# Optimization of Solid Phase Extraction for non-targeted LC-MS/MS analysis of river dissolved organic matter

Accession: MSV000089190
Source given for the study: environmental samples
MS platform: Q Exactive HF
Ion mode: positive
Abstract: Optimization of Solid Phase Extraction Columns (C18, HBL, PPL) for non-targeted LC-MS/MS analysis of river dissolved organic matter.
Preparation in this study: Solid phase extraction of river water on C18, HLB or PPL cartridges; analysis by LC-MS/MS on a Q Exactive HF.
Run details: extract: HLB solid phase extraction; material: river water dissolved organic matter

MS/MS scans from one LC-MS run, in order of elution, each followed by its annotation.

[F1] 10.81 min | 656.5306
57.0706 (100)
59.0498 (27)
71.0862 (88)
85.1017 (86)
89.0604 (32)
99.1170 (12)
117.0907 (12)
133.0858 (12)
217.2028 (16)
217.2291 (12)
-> C34H74NO10+; most likely C34H70O10 as [M+NH4]+. No structure assigned. Class: Organooxygen compounds.
Ranked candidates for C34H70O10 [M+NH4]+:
- CCCCCCCCCCCCOCC(C)OCC(C)OCC(C)OCC(C)OCCOCCOCCOCCOCCO 26%
- CCCCCCCCCCCCCOCC(C)OCC(C)OCC(C)OCCOCCOCCOCCOCCOCCO 6%
- other 68%
Peak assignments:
- 117.0907 C6H13O2+
- 99.1170 C7H15+
- 85.1017 C6H13+
- 71.0862 C5H11+
- 59.0498 C3H7O+
- 57.0706 C4H9+

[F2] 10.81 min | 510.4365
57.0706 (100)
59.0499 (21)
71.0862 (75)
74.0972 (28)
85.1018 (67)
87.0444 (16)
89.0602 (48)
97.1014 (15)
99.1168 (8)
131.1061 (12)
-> The ion is C27H60NO7+. Class: Organooxygen compounds.
Peak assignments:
- 131.1061 C7H15O2+
- 99.1168 C7H15+
- 97.1014 C7H13+
- 87.0444 C4H7O2+
- 85.1018 C6H13+
- 71.0862 C5H11+
- 59.0499 C3H7O+
- 57.0706 C4H9+

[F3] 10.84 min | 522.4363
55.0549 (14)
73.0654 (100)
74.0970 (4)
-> The ion is C28H60NO7+. Another ion of the same compound would help confirm this.
Peak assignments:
- 74.0970 C4H12N+
- 73.0654 C4H9O+
- 55.0549 C4H7+

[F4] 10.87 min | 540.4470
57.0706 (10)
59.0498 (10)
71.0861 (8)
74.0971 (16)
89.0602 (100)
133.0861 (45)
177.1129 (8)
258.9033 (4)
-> C28H62NO8+; most likely C28H58O8 as [M+NH4]+. No structure assigned. Class: Organooxygen compounds.
Ranked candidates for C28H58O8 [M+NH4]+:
- CCCCCCCCCCCCCCOCCOCCOCCOCCOCCOCCOCCO 38%
- CCCCCCCCCCCCC(C)OCCOCCOCCOCCOCCOCCOCCO (in silico) 8%
- other 54%
Peak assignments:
- 71.0861 C5H11+
- 59.0498 C3H7O+
- 57.0706 C4H9+

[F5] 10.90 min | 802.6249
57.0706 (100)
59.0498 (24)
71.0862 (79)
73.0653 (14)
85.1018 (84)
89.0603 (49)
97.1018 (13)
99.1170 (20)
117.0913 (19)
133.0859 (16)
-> C41H88NO13+; most likely C41H84O13 as [M+NH4]+. No structure assigned. Class: Organooxygen compounds.
Ranked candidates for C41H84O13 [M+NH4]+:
- CCCCCCCCCCCCOCC(C)OCC(C)OCC(C)OCC(C)OCC(C)OCCOCCOCCOCCOCCOCCOCCO (in silico) 14%
- other 86%
Peak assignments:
- 133.0859 C6H13O3+
- 117.0913 C6H13O2+
- 99.1170 C7H15+
- 97.1018 C7H13+
- 89.0603 C4H9O2+
- 85.1018 C6H13+
- 73.0653 C4H9O+
- 71.0862 C5H11+
- 59.0498 C3H7O+
- 57.0706 C4H9+

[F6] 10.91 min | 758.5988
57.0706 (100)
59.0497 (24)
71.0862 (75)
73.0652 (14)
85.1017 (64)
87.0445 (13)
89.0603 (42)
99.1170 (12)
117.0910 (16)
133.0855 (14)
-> C39H84NO12+; most likely C39H80O12 as [M+NH4]+. No structure assigned. Class: Organooxygen compounds.
Ranked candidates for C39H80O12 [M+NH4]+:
- CCCCCCCCCCCCOCC(C)OCC(C)OCC(C)OCC(C)OCC(C)OCCOCCOCCOCCOCCOCCO 49%
- other 51%
Peak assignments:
- 133.0855 C6H13O3+
- 117.0910 C6H13O2+
- 99.1170 C7H15+
- 89.0603 C4H9O2+
- 87.0445 C4H7O2+
- 85.1017 C6H13+
- 73.0652 C4H9O+
- 71.0862 C5H11+
- 59.0497 C3H7O+
- 57.0706 C4H9+

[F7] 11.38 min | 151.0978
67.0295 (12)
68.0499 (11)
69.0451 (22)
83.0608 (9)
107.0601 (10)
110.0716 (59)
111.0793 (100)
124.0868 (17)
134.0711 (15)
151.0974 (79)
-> The ion is C7H11N4+.
Peak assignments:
- 151.0974 C7H11N4+ (precursor)
- 134.0711 C7H8N3+ (loss of NH3)
- 124.0868 C6H10N3+ (loss of HCN)
- 110.0716 C5H8N3+ (loss of C2H3N)
- 107.0601 C6H7N2+ (loss of CH4N2)
- 83.0608 C4H7N2+ (loss of C3H4N2)
- 69.0451 C3H5N2+ (loss of C4H6N2)
- 68.0499 C4H6N+ (loss of C3H5N3)
- 67.0295 C3H3N2+ (loss of C4H8N2)

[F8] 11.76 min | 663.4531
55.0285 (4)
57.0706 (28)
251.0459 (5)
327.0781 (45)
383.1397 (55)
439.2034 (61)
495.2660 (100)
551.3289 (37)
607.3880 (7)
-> No annotation.

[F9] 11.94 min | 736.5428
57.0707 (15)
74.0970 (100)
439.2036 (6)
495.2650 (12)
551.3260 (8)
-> No confident match or formula.

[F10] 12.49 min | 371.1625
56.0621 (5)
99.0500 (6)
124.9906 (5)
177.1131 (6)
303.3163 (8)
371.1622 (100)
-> Not annotated.

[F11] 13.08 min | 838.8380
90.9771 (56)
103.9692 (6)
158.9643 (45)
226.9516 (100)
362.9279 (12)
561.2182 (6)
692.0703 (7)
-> No confident match or formula.

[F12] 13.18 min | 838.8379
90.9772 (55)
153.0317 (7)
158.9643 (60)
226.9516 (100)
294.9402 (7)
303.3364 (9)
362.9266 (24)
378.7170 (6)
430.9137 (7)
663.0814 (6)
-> Not annotated.

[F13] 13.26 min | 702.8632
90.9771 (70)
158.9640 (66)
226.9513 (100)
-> No annotation.

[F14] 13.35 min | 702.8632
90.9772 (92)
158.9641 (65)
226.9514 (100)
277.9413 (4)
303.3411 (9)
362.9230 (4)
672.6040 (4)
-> Not annotated.

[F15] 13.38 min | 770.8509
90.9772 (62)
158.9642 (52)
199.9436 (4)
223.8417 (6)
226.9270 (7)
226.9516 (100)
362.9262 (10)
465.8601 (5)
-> Unassigned.

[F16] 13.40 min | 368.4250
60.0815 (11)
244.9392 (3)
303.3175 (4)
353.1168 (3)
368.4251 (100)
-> The ion is C25H54N+. Class: Organonitrogen compounds.
Ranked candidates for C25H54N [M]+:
- docosyl(trimethyl)azanium, CCCCCCCCCCCCCCCCCCCCCC[N+](C)(C)C 28%
- docosan-3-yl(trimethyl)azanium, CCCCCCCCCCCCCCCCCCCC(CC)[N+](C)(C)C 5%
- docosan-6-yl(trimethyl)azanium, CCCCCCCCCCCCCCCCC(CCCCC)[N+](C)(C)C 4%
- docosan-4-yl(trimethyl)azanium, CCCCCCCCCCCCCCCCCCC(CCC)[N+](C)(C)C 4%
- docosan-5-yl(trimethyl)azanium, CCCCCCCCCCCCCCCCCC(CCCC)[N+](C)(C)C 4%
- other 55%
Peak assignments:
- 368.4251 C25H54N+ (precursor)
- 60.0815 C3H10N+

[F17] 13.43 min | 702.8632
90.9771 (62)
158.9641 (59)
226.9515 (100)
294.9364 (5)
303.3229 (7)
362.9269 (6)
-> Unknown.

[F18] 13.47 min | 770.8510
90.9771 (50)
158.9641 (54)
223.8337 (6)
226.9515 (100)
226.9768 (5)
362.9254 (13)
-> Unknown.

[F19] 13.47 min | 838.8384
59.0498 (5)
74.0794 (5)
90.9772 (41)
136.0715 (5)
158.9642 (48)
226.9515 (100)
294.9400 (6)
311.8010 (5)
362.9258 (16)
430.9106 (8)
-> No annotation.

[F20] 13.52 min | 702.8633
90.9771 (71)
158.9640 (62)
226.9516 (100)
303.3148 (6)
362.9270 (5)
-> No confident match or formula.

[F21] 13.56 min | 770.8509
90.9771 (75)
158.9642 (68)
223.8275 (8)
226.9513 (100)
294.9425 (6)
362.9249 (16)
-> Unassigned.

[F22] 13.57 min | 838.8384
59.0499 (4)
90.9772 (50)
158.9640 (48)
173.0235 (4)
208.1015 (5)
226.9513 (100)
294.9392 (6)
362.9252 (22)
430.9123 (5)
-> Unknown.

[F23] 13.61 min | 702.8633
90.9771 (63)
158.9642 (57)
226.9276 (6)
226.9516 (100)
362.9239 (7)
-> Unassigned.

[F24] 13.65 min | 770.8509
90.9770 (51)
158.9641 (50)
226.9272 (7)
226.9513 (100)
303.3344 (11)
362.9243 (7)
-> Unknown.

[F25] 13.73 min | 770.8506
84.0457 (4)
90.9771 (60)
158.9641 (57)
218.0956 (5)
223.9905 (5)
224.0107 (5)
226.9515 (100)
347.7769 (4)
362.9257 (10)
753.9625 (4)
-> Not annotated.

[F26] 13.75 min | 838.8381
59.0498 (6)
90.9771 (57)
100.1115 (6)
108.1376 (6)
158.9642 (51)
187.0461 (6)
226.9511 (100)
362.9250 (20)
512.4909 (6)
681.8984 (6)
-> Not annotated.

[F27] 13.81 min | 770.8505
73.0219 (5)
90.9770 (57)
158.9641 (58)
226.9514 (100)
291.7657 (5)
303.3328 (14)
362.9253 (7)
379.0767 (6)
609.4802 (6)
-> Unassigned.

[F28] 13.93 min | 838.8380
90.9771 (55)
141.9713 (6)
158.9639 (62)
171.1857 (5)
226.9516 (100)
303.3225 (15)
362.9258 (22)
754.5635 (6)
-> No annotation.

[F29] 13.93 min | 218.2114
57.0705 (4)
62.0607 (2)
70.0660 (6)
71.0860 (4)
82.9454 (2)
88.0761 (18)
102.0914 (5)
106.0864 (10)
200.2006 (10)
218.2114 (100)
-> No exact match. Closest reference: Lauryldiethanolamine, CCCCCCCCCCCCN(CCO)CCO ([M+H]+ 274.2741), shifted by -56.0626 (-C4H8). So [M+H]+ of C12H27NO2. Reads as C4H8 fewer (shorter chain). The formula is firmer than the structure.
Peak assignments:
- 218.2114 C12H28NO2+ (precursor)
- 200.2006 C12H26NO+ (loss of H2O)
- 106.0864 C4H12NO2+
- 102.0914 C5H12NO+
- 88.0761 C4H10NO+
- 71.0860 C5H11+
- 70.0660 C4H8N+
- 62.0607 C2H8NO+
- 57.0705 C4H9+
